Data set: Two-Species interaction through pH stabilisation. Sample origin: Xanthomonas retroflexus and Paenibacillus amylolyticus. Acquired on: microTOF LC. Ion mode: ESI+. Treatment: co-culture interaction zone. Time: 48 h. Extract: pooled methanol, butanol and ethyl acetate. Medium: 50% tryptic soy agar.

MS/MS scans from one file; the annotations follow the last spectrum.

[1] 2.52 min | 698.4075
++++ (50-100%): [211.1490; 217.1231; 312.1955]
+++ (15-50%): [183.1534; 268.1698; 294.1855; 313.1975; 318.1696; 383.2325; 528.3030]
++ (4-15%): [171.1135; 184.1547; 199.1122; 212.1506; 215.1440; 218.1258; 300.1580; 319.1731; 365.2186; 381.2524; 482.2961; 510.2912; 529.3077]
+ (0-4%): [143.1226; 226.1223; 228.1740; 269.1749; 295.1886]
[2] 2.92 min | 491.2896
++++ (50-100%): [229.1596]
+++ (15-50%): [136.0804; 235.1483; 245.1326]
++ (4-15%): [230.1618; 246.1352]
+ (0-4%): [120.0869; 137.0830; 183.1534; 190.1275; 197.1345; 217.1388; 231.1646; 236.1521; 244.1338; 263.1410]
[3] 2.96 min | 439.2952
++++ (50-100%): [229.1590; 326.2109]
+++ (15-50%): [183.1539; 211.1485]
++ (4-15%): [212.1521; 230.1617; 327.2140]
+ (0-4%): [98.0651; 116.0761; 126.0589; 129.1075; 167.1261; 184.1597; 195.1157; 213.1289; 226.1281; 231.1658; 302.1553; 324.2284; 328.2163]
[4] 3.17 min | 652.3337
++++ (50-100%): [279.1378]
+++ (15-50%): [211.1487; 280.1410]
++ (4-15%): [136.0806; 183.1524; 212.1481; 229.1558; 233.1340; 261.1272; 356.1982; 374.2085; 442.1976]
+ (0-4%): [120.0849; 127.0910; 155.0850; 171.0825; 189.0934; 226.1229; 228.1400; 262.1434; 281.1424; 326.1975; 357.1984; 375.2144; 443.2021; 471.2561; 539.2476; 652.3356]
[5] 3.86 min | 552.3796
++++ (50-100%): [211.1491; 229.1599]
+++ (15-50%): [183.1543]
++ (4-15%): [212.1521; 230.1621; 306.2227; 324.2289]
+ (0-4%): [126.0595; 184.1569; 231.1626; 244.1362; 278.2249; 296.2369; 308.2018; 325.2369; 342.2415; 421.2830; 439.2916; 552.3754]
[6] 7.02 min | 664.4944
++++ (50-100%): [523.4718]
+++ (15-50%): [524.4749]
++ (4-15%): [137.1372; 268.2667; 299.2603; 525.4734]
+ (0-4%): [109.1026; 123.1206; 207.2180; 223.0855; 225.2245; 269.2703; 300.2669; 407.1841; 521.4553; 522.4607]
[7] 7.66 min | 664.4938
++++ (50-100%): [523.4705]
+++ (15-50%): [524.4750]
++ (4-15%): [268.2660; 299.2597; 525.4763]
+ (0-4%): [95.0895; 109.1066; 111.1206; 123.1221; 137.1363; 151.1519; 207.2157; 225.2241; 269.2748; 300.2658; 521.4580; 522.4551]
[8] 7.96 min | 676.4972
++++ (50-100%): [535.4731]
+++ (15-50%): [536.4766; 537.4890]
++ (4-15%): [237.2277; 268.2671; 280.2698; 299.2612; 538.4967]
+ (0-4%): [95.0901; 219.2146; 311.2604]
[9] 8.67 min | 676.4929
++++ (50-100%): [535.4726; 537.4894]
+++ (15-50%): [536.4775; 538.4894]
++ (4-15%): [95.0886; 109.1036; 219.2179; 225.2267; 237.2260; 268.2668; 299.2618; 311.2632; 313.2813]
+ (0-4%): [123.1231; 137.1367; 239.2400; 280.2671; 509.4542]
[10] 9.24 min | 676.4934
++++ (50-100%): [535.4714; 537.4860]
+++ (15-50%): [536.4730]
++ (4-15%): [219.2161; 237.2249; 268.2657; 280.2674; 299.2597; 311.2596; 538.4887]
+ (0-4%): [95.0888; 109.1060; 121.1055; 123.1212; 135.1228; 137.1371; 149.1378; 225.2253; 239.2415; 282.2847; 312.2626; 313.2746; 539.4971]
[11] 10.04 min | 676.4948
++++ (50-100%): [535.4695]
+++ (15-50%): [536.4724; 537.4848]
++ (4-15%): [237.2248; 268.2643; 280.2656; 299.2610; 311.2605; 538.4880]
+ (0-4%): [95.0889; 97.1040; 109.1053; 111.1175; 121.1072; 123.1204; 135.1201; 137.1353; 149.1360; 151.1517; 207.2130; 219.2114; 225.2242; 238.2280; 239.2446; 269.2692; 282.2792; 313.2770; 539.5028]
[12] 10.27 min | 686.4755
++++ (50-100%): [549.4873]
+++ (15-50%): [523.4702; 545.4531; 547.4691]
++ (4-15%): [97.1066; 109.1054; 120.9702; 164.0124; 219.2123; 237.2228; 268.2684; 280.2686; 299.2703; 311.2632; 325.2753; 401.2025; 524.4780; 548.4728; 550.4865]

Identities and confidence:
1 (698.4075): Ion C32H56N7O10+, likely [M+H]+ of C32H55N7O10; structure open.
Peaks: 171.1135 C8H15N2O2+ | 199.1122 C14H15O+ | 211.1490 C16H19+ | 215.1440 C15H19O+
2 (491.2896): Ion formula C25H39N4O6+; adduct and structure open.
Peaks: 229.1596 C16H21O+ | 235.1483 C18H19+
3 (439.2952): Ion C22H39N4O5+, likely [M+H]+ of C22H38N4O5; structure open. Class: Polypeptides.
Peaks: 211.1485 C16H19+ | 229.1590 C16H21O+
Possible structures for C22H38N4O5 [M+H]+ (probability): 0.09 CC(C)CC(N)C(=O)N1CCCC1C(=O)N1CCCC1C(=O)NC(CC(C)C)C(=O)O | 0.07 CCC(C)C(N)C(=O)N1CCCC1C(=O)N1CCCC1C(=O)NC(CC(C)C)C(=O)O (in silico) | 0.04 CCC(C)C(NC(=O)C1CCCN1C(=O)C1CCCN1C(=O)C(N)CC(C)C)C(=O)O (in silico) | 0.04 CCC(C)C(N)C(=O)N1CCCC1C(=O)N1CCCC1C(=O)NC(C(=O)O)C(C)CC (in silico) | 0.76 other
4 (652.3337): Ion C34H46N5O8+, likely [M+H]+ of C34H45N5O8; structure open.
Peaks: 211.1487 C16H19+ | 229.1558 C11H21N2O3+ | 233.1340 C18H17+ | 652.3356 C34H46N5O8+ precursor
Possible structures for C34H45N5O8 [M+H]+ (probability): 0.46 CC(C)CC(N)C(=O)N1CCCC1C(=O)NC(Cc1ccc(O)cc1)C(=O)N1CCCC1C(=O)NC(Cc1ccc(O)cc1)C(=O)O | 0.06 CCC(C)C(N)C(=O)N1CCCC1C(=O)NC(Cc1ccc(O)cc1)C(=O)N1CCCC1C(=O)NC(Cc1ccc(O)cc1)C(=O)O (in silico) | 0.48 other
5 (552.3796): Ion C28H50N5O6+, likely [M+H]+ of C28H49N5O6; structure open. Class: Carboxylic acids and derivatives.
Peaks: 211.1491 C16H19+ | 229.1599 C16H21O+ | 306.2227 C17H28N3O2+ | 552.3754 C28H50N5O6+ precursor
Possible structures for C28H49N5O6 [M+H]+ (probability): 0.16 CCC(C)C(N)C(=O)N1CCCC1C(=O)NC(C(=O)N1CCCC1C(=O)NC(C(=O)O)C(C)CC)C(C)CC (in silico) | 0.05 CC(C)CC(N)C(=O)N1CCCC1C(=O)NC(CC(C)C)C(=O)N1CCCC1C(=O)NC(CC(C)C)C(=O)O | 0.79 other
6 (664.4944): Lipid PE 30:0 (C35H70NO8P, [M+H]+); chains and positions are not fixed.
Peaks: 268.2667 C17H34NO+ | 299.2603 C18H35O3+ | 523.4718 C33H63O4+ loss of C2H8NO4P
7 (664.4938): Ion formula C35H71NO8P+; adduct and structure open.
Peaks: 268.2660 C17H34NO+ | 299.2597 C18H35O3+
8 (676.4972): Ion formula C36H71NO8P+; adduct and structure open.
Peaks: 268.2671 C17H34NO+ | 299.2612 C18H35O3+ | 535.4731 C34H63O4+ loss of C2H8NO4P | 537.4890 C34H65O4+ loss of C2H6NO4P
9 (676.4929): Ion C36H71NO8P+, likely [M+H]+ of C36H70NO8P; structure open. Class: Glycerophospholipids.
Peaks: 109.1036 C8H13+ | 268.2668 C17H34NO+ | 299.2618 C18H35O3+ | 535.4726 C34H63O4+ loss of C2H8NO4P | 537.4894 C34H65O4+ loss of C2H6NO4P | 538.4894 C33H64NO4+ loss of C3H7O4P
10 (676.4934): Ion C36H71NO8P+, likely [M+H]+ of C36H70NO8P; structure open.
Peaks: 237.2249 C16H29O+ | 268.2657 C17H34NO+ | 280.2674 C18H34NO+ | 299.2597 C18H35O3+ | 311.2596 C19H35O3+ | 535.4714 C34H63O4+ loss of C2H8NO4P
11 (676.4948): Ion formula C36H71NO8P+; adduct and structure open.
Peaks: 237.2248 C16H29O+ | 268.2643 C17H34NO+ | 280.2656 C18H34NO+ | 299.2610 C18H35O3+ | 311.2605 C19H35O3+
12 (686.4755): Lipid PE 30:0 (C35H70NO8P, [M+Na]+); chains and positions are not fixed. Another ion of the same compound would help confirm this.
Peaks: 120.9702 C2H2O4P+ | 219.2123 C16H27+ | 545.4531 C33H62NaO4+ loss of C2H8NO4P | 549.4873 C33H66NaO4+ loss of C2H4NO4P
